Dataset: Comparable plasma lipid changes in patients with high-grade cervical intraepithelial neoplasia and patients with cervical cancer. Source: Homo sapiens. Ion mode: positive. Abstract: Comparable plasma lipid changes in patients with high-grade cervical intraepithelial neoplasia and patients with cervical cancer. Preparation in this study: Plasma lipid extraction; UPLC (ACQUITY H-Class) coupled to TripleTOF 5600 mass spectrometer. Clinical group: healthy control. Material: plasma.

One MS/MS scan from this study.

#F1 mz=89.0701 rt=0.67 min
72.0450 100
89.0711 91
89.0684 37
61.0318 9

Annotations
F1 (89.0701): Likely formula C3H8N2O ([M+H]+, ion C3H9N2O+).
Structure candidates for C3H8N2O [M+H]+, most likely first: beta-alaninamide, NCCC(N)=O 8% | alaninamide, CC(N)C(N)=O 8% | 1,1-Dimethylurea, CN(C)C(N)=O 8% | none of these 76%
